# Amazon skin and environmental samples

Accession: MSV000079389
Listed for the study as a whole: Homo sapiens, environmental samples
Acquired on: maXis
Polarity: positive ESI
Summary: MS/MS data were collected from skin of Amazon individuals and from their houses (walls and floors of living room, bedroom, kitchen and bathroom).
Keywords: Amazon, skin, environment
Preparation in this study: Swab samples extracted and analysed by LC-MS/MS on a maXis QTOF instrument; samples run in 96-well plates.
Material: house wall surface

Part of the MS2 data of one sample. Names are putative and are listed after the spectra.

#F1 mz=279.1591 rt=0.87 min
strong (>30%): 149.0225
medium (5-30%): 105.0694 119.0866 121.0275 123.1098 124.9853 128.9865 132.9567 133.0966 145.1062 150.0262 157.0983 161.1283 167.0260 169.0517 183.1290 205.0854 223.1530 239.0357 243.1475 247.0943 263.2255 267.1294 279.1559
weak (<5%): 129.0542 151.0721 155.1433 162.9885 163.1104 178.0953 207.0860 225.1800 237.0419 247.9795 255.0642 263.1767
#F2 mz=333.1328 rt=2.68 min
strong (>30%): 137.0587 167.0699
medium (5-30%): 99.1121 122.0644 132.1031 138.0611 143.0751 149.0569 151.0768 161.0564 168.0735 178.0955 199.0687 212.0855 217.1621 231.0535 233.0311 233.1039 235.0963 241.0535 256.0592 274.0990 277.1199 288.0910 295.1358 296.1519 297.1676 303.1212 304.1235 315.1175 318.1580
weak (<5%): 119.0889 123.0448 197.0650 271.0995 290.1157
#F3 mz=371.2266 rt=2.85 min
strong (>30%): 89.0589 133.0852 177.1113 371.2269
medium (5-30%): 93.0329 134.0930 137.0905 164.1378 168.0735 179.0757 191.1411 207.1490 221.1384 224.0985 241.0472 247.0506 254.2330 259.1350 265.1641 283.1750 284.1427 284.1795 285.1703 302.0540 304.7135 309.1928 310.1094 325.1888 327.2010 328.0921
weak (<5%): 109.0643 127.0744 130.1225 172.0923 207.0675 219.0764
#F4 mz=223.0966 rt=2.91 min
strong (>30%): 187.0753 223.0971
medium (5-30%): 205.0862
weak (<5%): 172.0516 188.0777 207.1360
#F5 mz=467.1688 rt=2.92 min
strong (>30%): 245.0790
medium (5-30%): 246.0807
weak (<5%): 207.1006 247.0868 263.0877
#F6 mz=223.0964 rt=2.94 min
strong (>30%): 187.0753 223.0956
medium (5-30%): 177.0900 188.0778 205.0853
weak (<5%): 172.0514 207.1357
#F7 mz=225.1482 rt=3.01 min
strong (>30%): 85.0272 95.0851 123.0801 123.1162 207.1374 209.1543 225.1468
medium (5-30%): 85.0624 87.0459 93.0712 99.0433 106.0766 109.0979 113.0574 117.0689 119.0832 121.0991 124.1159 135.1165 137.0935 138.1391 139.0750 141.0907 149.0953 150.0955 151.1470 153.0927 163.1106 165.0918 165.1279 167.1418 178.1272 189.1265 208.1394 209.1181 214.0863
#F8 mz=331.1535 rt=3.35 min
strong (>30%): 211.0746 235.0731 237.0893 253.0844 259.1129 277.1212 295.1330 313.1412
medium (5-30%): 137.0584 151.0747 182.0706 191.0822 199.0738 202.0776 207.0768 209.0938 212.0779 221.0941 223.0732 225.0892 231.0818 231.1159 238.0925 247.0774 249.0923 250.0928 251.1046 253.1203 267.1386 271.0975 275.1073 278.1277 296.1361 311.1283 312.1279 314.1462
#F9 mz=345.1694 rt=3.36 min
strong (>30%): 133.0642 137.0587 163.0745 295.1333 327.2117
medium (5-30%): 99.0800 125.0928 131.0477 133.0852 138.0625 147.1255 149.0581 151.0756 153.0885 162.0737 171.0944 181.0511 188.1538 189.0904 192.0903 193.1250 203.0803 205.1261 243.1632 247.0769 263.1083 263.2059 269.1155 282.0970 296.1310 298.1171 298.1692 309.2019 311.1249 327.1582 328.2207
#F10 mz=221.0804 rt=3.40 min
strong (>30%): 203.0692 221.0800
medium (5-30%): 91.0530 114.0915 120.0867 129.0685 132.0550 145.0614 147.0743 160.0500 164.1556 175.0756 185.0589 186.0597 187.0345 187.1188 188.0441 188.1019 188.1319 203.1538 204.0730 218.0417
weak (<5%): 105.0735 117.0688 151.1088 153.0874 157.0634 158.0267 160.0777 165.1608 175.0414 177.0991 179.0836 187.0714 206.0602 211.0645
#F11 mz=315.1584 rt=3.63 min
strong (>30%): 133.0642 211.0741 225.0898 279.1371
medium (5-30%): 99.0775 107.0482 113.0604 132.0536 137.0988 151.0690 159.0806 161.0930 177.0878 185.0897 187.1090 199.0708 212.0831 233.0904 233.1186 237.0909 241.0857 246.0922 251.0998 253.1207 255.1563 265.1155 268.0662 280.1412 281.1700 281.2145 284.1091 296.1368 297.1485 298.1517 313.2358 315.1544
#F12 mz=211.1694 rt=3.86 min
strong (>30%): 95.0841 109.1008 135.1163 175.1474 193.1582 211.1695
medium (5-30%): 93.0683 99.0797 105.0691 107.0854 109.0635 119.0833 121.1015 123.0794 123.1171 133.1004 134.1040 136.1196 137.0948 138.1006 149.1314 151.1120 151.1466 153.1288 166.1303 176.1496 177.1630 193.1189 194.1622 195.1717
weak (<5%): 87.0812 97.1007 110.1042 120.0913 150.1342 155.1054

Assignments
F1 (279.1591): C16H23O4+; most likely C16H22O4 as [M+H]+. No structure assigned. Class: Benzene and substituted derivatives.
Candidates for C16H22O4 [M+H]+, with the chance of each: Dibutyl phthalate, CCCCOC(=O)c1ccccc1C(=O)OCCCC 24% | none of these 76%
Peak assignments: m/z 105.0694 C8H9+ | m/z 119.0866 C9H11+ | m/z 121.0275 C7H5O2+ | m/z 129.0542 C6H9O3+ | m/z 149.0225 C8H5O3+ | m/z 155.1433 C10H19O+ | m/z 205.0854 C12H13O3+ (loss of C4H10O) | m/z 279.1559 precursor
F2 (333.1328): Ion formula C18H21O6+; adduct and structure open.
Peak assignments: m/z 123.0448 C7H7O2+ | m/z 137.0587 C8H9O2+ | m/z 167.0699 C9H11O3+ | m/z 235.0963 C13H15O4+ (loss of C5H6O2) | m/z 303.1212 C17H19O5+ (loss of CH2O)
F3 (371.2266): Ion formula C16H35O9+; adduct and structure open.
Peak assignments: m/z 89.0589 C4H9O2+ | m/z 93.0329 C6H5O+ | m/z 109.0643 C7H9O+ | m/z 127.0744 C7H11O2+ | m/z 133.0852 C6H13O3+ | m/z 177.1113 C8H17O4+ | m/z 221.1384 C10H21O5+ | m/z 265.1641 C12H25O6+ | m/z 283.1750 C12H27O7+ (loss of C4H8O2) | m/z 285.1703 C15H25O5+ (loss of CH10O4) | m/z 309.1928 C14H29O7+ (loss of C2H6O2) | m/z 327.2010 C14H31O8+ (loss of C2H4O) | m/z 371.2269 precursor
F4 (223.0966): Ion formula C12H15O4+; adduct and structure open.
Peak assignments: m/z 187.0753 C12H11O2+ (loss of 2 H2O) | m/z 205.0862 C12H13O3+ (loss of H2O) | m/z 223.0971 precursor
F5 (467.1688): Ion formula C24H28NaO8+; adduct and structure open.
Peak assignments: m/z 245.0790 C12H14NaO4+
F6 (223.0964): C12H15O4+; most likely C12H14O4 as [M+H]+. No structure assigned.
Peak assignments: m/z 177.0900 C11H13O2+ (loss of CH2O2) | m/z 187.0753 C12H11O2+ (loss of 2 H2O) | m/z 205.0853 C12H13O3+ (loss of H2O) | m/z 223.0956 precursor
F7 (225.1482): Ion formula C13H21O3+; adduct and structure open.
Peak assignments: m/z 95.0851 C7H11+ | m/z 99.0433 C5H7O2+ | m/z 117.0689 C9H9+ | m/z 123.0801 C8H11O+ | m/z 123.1162 C9H15+ | m/z 135.1165 C10H15+ (loss of C3H6O3) | m/z 139.0750 C8H11O2+ (loss of C5H10O) | m/z 141.0907 C8H13O2+ (loss of C5H8O) | m/z 149.0953 C10H13O+ (loss of C3H8O2) | m/z 165.0918 C10H13O2+ (loss of C3H8O) | m/z 165.1279 C11H17O+ (loss of C2H4O2) | m/z 189.1265 C13H17O+ (loss of 2 H2O) | m/z 207.1374 C13H19O2+ (loss of H2O) | m/z 209.1181 C12H17O3+ (loss of CH4) | m/z 225.1468 precursor
F8 (331.1535): C19H23O5+; most likely C19H22O5 as [M+H]+. No structure assigned.
Candidates for C19H22O5 [M+H]+, with the chance of each: Oc1ccc2cc1-c1cc(ccc1O)CC(O)C(O)CCC(O)C2 24% | Oc1ccc2cc1-c1cc(ccc1O)CC(O)C(O)CC(O)CC2 9% | none of these 67%
Peak assignments: m/z 151.0747 C9H11O2+ | m/z 202.0776 C16H10+• | m/z 211.0746 C14H11O2+ | m/z 231.0818 C17H11O+ | m/z 231.1159 C18H15+ | m/z 249.0923 C17H13O2+ (loss of C2H10O3) | m/z 253.0844 C16H13O3+ (loss of C3H10O2) | m/z 259.1129 C19H15O+ (loss of H8O4) | m/z 267.1386 C18H19O2+ (loss of CH2O2 + H2O) | m/z 271.0975 C16H15O4+ (loss of C3H8O) | m/z 277.1212 C19H17O2+ (loss of 3 H2O) | m/z 295.1330 C19H19O3+ (loss of 2 H2O)
F9 (345.1694): Ion formula C20H25O5+; adduct and structure open.
Candidates, with the chance of each: 3,4-Divanillyltetrahydrofuran, COc1cc(CC2COCC2Cc2ccc(O)c(OC)c2)ccc1O as [M+H]+ 6% | Secoisolariciresinol, COc1cc(CC(CO)C(CO)Cc2ccc(O)c(OC)c2)ccc1O as [M+H-H2O]+ 6% | none of these 88%
Peak assignments: m/z 99.0800 C6H11O+ | m/z 133.0642 C9H9O+ | m/z 137.0587 C8H9O2+ | m/z 151.0756 C9H11O2+ | m/z 163.0745 C10H11O2+ | m/z 189.0904 C12H13O2+ | m/z 247.0769 C17H11O2+ (loss of C3H14O3) | m/z 263.1083 C18H15O2+ (loss of C2H10O3) | m/z 269.1155 C17H17O3+ (loss of C3H8O2) | m/z 295.1333 C19H19O3+ (loss of CH6O2) | m/z 327.1582 C20H23O4+ (loss of H2O)
F10 (221.0804): Ion formula C12H13O4+; adduct and structure open.
Peak assignments: m/z 117.0688 C9H9+ | m/z 175.0756 C11H11O2+ (loss of CH2O2) | m/z 185.0589 C12H9O2+ (loss of 2 H2O) | m/z 203.0692 C12H11O3+ (loss of H2O) | m/z 221.0800 precursor
F11 (315.1584): Ion formula C19H23O4+; adduct and structure open.
Peak assignments: m/z 107.0482 C7H7O+ | m/z 113.0604 C6H9O2+ | m/z 133.0642 C9H9O+ | m/z 159.0806 C11H11O+ | m/z 211.0741 C14H11O2+ | m/z 212.0831 C14H12O2+• | m/z 225.0898 C15H13O2+ (loss of C4H10O2) | m/z 233.1186 C14H17O3+ (loss of C5H6O) | m/z 237.0909 C16H13O2+ (loss of C3H10O2) | m/z 241.0857 C15H13O3+ (loss of C4H10O) | m/z 253.1207 C17H17O2+ (loss of C2H6O2) | m/z 279.1371 C19H19O2+ (loss of 2 H2O) | m/z 297.1485 C19H21O3+ (loss of H2O)
F12 (211.1694): Ion formula C13H23O2+; adduct and structure open.
Peak assignments: m/z 87.0812 C5H11O+ | m/z 99.0797 C6H11O+ | m/z 105.0691 C8H9+ | m/z 107.0854 C8H11+ | m/z 109.1008 C8H13+ | m/z 121.1015 C9H13+ (loss of C4H10O2) | m/z 123.0794 C8H11O+ (loss of C5H12O) | m/z 123.1171 C9H15+ (loss of C4H8O2) | m/z 133.1004 C10H13+ (loss of C3H10O2) | m/z 135.1163 C10H15+ (loss of C3H8O2) | m/z 149.1314 C11H17+ (loss of C2H6O2) | m/z 151.1120 C10H15O+ (loss of C3H8O) | m/z 175.1474 C13H19+ (loss of 2 H2O) | m/z 193.1582 C13H21O+ (loss of H2O) | m/z 211.1695 precursor
